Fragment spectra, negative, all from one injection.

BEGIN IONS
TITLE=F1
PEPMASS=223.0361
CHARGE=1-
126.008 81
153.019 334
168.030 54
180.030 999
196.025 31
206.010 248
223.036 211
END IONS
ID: Best formula C9H8N2O5 as [M-H]-; not identified further. Observed at 25.8 min. Energy setting: 35.
Fragment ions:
- 153.019 C7H5O4-
- 168.030 C7H6NO4-
- 180.030 C8H6NO4-
- 223.036 C9H7N2O5- (precursor)

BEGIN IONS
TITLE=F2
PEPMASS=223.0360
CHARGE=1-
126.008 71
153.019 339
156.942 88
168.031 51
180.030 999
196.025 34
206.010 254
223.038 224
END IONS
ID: Formula only (level 4): C9H8N2O5, [M-H]-. Observed at 21.9 min. Energy setting: 35.
Fragment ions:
- 153.019 C7H5O4-
- 168.031 C7H6NO4-
- 180.030 C8H6NO4-
- 223.038 C9H7N2O5- (precursor)

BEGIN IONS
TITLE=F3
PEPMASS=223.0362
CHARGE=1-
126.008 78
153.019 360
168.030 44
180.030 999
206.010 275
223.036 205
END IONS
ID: Best formula C9H8N2O5 as [M-H]-; not identified further. Observed at 26.9 min. Energy setting: 35.
Fragment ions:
- 153.019 C7H5O4-
- 168.030 C7H6NO4-
- 180.030 C8H6NO4-
- 223.036 C9H7N2O5- (precursor)

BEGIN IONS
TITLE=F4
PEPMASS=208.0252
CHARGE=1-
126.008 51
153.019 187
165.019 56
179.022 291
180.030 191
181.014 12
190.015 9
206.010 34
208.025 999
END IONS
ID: Best formula C9H7NO5 as [M-H]-; not identified further. Observed at 22.1 min. Energy setting: 35.
Fragment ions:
- 153.019 C7H5O4-
- 165.019 C8H5O4-
- 179.022 C8H5NO4-•
- 180.030 C8H6NO4-
- 208.025 C9H6NO5- (precursor)

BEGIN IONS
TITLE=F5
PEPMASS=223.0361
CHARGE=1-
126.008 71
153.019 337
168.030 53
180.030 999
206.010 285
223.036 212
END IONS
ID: Ion C9H7N2O5-; neutral C9H8N2O5, RDBE 7; structure open. Observed at 25.0 min. Energy setting: 35.
Fragment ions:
- 153.019 C7H5O4-
- 168.030 C7H6NO4-
- 180.030 C8H6NO4-
- 223.036 C9H7N2O5- (precursor)

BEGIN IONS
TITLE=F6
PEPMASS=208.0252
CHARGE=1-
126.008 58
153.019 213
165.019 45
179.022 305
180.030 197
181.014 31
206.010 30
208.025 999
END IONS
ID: Best formula C9H7NO5 as [M-H]-; not identified further. Observed at 27.5 min. Energy setting: 35.
Fragment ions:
- 153.019 C7H5O4-
- 165.019 C8H5O4-
- 179.022 C8H5NO4-•
- 180.030 C8H6NO4-
- 208.025 C9H6NO5- (precursor)

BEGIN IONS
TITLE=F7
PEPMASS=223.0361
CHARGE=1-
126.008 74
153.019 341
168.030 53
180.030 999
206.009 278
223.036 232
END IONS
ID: Ion C9H7N2O5-; neutral C9H8N2O5, RDBE 7; structure open. Observed at 24.2 min. Energy setting: 35.
Fragment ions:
- 153.019 C7H5O4-
- 168.030 C7H6NO4-
- 180.030 C8H6NO4-
- 223.036 C9H7N2O5- (precursor)

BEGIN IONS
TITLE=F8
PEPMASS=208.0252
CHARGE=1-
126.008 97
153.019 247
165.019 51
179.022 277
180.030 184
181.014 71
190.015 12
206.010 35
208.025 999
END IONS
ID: Ion C9H6NO5-; neutral C9H7NO5, RDBE 7; structure open. Observed at 23.7 min. Energy setting: 35.
Fragment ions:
- 153.019 C7H5O4-
- 165.019 C8H5O4-
- 179.022 C8H5NO4-•
- 180.030 C8H6NO4-
- 181.014 C8H5O5-
- 208.025 C9H6NO5- (precursor)

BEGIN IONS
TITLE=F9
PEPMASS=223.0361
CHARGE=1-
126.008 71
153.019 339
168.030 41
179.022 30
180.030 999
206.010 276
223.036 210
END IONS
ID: Formula C9H8N2O5 ([M-H]-), rings plus double bonds: 7. No structure assigned. Observed at 27.6 min. Energy setting: 35.
Fragment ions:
- 153.019 C7H5O4-
- 168.030 C7H6NO4-
- 180.030 C8H6NO4-
- 223.036 C9H7N2O5- (precursor)

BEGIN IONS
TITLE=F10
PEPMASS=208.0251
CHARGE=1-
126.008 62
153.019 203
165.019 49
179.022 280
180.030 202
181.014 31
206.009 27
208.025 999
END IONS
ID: Best formula C9H7NO5 as [M-H]-; not identified further. Observed at 25.2 min. Energy setting: 35.
Fragment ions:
- 153.019 C7H5O4-
- 165.019 C8H5O4-
- 179.022 C8H5NO4-•
- 180.030 C8H6NO4-
- 181.014 C8H5O5-
- 208.025 C9H6NO5- (precursor)

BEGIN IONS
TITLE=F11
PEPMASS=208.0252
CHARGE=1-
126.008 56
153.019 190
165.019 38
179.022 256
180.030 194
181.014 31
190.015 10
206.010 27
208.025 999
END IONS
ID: Level 4: C9H7NO5 | [M-H]-. Observed at 24.5 min. Energy setting: 35.
Fragment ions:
- 153.019 C7H5O4-
- 165.019 C8H5O4-
- 179.022 C8H5NO4-•
- 180.030 C8H6NO4-
- 181.014 C8H5O5-
- 208.025 C9H6NO5- (precursor)

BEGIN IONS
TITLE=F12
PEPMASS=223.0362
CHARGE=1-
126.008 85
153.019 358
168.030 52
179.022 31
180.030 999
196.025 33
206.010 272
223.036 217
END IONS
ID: Formula C9H8N2O5 ([M-H]-), rings plus double bonds: 7. No structure assigned. Observed at 27.3 min. Energy setting: 35.
Fragment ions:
- 153.019 C7H5O4-
- 180.030 C8H6NO4-
- 223.036 C9H7N2O5- (precursor)

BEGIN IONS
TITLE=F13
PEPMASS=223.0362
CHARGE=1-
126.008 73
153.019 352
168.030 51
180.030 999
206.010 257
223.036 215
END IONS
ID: Ion C9H7N2O5-; neutral C9H8N2O5, RDBE 7; structure open. Observed at 25.4 min. Energy setting: 35.
Fragment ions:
- 153.019 C7H5O4-
- 168.030 C7H6NO4-
- 180.030 C8H6NO4-
- 223.036 C9H7N2O5- (precursor)

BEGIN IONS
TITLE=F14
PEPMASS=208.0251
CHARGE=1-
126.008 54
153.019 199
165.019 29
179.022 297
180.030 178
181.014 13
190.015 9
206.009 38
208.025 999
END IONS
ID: Level 4: C9H7NO5 | [M-H]-. Observed at 22.9 min. Energy setting: 35.
Fragment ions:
- 153.019 C7H5O4-
- 165.019 C8H5O4-
- 179.022 C8H5NO4-•
- 180.030 C8H6NO4-
- 208.025 C9H6NO5- (precursor)

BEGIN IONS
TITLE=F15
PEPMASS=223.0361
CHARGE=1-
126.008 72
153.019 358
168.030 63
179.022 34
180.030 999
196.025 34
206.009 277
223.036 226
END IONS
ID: C9H7N2O5- fits the precursor and fragments; [M-H]- of C9H8N2O5. Structure not assigned. Observed at 23.8 min. Energy setting: 35.
Fragment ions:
- 153.019 C7H5O4-
- 168.030 C7H6NO4-
- 180.030 C8H6NO4-
- 223.036 C9H7N2O5- (precursor)

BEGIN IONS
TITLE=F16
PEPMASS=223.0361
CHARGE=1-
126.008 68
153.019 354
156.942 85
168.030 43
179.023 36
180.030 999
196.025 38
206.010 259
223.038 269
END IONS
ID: Best formula C9H8N2O5 as [M-H]-; not identified further. Observed at 22.3 min. Energy setting: 35.
Fragment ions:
- 153.019 C7H5O4-
- 168.030 C7H6NO4-
- 180.030 C8H6NO4-
- 223.038 C9H7N2O5- (precursor)

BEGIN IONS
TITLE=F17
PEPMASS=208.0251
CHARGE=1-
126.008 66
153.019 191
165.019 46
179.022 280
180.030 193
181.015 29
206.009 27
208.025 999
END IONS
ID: C9H6NO5- fits the precursor and fragments; [M-H]- of C9H7NO5. Structure not assigned. Observed at 26.8 min. Energy setting: 35.
Fragment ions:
- 153.019 C7H5O4-
- 165.019 C8H5O4-
- 179.022 C8H5NO4-•
- 180.030 C8H6NO4-
- 181.015 C8H5O5-
- 208.025 C9H6NO5- (precursor)

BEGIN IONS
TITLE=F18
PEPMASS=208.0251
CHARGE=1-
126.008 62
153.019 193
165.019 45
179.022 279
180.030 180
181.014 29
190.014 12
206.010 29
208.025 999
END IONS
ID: C9H6NO5- fits the precursor and fragments; [M-H]- of C9H7NO5. Structure not assigned. Observed at 27.1 min. Energy setting: 35.
Fragment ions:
- 153.019 C7H5O4-
- 165.019 C8H5O4-
- 179.022 C8H5NO4-•
- 180.030 C8H6NO4-
- 181.014 C8H5O5-
- 208.025 C9H6NO5- (precursor)

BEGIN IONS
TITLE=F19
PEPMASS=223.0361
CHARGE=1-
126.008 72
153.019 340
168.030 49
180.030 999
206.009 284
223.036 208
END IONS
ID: Ion C9H7N2O5-; neutral C9H8N2O5, RDBE 7; structure open. Observed at 28.0 min. Energy setting: 35.
Fragment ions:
- 153.019 C7H5O4-
- 168.030 C7H6NO4-
- 180.030 C8H6NO4-
- 223.036 C9H7N2O5- (precursor)

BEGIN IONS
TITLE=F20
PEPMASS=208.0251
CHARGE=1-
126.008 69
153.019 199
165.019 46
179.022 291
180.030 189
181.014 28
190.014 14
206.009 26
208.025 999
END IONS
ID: Formula only (level 4): C9H7NO5, [M-H]-. Observed at 26.0 min. Energy setting: 35.
Fragment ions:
- 153.019 C7H5O4-
- 165.019 C8H5O4-
- 179.022 C8H5NO4-•
- 180.030 C8H6NO4-
- 181.014 C8H5O5-
- 208.025 C9H6NO5- (precursor)

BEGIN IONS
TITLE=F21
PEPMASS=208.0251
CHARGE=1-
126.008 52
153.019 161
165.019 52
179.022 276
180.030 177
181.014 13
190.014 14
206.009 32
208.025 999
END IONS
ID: Formula C9H7NO5 ([M-H]-), rings plus double bonds: 7. No structure assigned. Observed at 22.5 min. Energy setting: 35.
Fragment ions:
- 153.019 C7H5O4-
- 165.019 C8H5O4-
- 179.022 C8H5NO4-•
- 180.030 C8H6NO4-
- 181.014 C8H5O5-
- 208.025 C9H6NO5- (precursor)

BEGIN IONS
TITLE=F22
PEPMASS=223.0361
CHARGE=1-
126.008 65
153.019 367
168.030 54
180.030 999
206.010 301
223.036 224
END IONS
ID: Best formula C9H8N2O5 as [M-H]-; not identified further. Observed at 26.5 min. Energy setting: 35.
Fragment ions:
- 153.019 C7H5O4-
- 168.030 C7H6NO4-
- 180.030 C8H6NO4-
- 223.036 C9H7N2O5- (precursor)

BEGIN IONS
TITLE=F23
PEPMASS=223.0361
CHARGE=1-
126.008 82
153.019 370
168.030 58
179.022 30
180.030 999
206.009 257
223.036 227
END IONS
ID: C9H7N2O5- fits the precursor and fragments; [M-H]- of C9H8N2O5. Structure not assigned. Observed at 26.2 min. Energy setting: 35.
Fragment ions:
- 153.019 C7H5O4-
- 168.030 C7H6NO4-
- 180.030 C8H6NO4-
- 223.036 C9H7N2O5- (precursor)

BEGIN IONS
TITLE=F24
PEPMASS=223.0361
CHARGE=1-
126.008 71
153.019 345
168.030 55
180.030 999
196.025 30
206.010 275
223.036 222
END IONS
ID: Level 4: C9H8N2O5 | [M-H]-. Observed at 24.6 min. Energy setting: 35.
Fragment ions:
- 153.019 C7H5O4-
- 168.030 C7H6NO4-
- 180.030 C8H6NO4-
- 223.036 C9H7N2O5- (precursor)

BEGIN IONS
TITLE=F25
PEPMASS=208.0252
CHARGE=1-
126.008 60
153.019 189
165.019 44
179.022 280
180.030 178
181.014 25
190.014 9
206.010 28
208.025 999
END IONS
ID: C9H6NO5- fits the precursor and fragments; [M-H]- of C9H7NO5. Structure not assigned. Observed at 24.9 min. Energy setting: 35.
Fragment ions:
- 153.019 C7H5O4-
- 165.019 C8H5O4-
- 179.022 C8H5NO4-•
- 180.030 C8H6NO4-
- 181.014 C8H5O5-
- 208.025 C9H6NO5- (precursor)

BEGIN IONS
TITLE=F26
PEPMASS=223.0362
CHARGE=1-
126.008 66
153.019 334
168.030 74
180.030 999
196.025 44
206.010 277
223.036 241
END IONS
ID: C9H7N2O5- fits the precursor and fragments; [M-H]- of C9H8N2O5. Structure not assigned. Observed at 23.5 min. Energy setting: 35.
Fragment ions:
- 153.019 C7H5O4-
- 168.030 C7H6NO4-
- 180.030 C8H6NO4-
- 196.025 C8H6NO5-
- 223.036 C9H7N2O5- (precursor)

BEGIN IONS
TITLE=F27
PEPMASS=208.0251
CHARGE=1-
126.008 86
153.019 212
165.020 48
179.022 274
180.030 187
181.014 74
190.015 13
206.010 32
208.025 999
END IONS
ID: Level 4: C9H7NO5 | [M-H]-. Observed at 23.3 min. Energy setting: 35.
Fragment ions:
- 153.019 C7H5O4-
- 165.020 C8H5O4-
- 179.022 C8H5NO4-•
- 180.030 C8H6NO4-
- 181.014 C8H5O5-
- 208.025 C9H6NO5- (precursor)

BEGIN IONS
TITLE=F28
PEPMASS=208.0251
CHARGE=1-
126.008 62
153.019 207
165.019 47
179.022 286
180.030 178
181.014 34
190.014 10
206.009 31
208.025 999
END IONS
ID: C9H6NO5- fits the precursor and fragments; [M-H]- of C9H7NO5. Structure not assigned. Observed at 27.9 min. Energy setting: 35.
Fragment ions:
- 153.019 C7H5O4-
- 165.019 C8H5O4-
- 179.022 C8H5NO4-•
- 180.030 C8H6NO4-
- 208.025 C9H6NO5- (precursor)

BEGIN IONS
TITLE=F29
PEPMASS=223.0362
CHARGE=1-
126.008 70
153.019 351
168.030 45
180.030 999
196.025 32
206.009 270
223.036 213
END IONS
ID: Precursor ion composition C9H7N2O5-; no structure assigned. Observed at 23.1 min. Energy setting: 35.
Fragment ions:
- 153.019 C7H5O4-
- 168.030 C7H6NO4-
- 180.030 C8H6NO4-
- 223.036 C9H7N2O5- (precursor)

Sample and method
Run details: blank injection
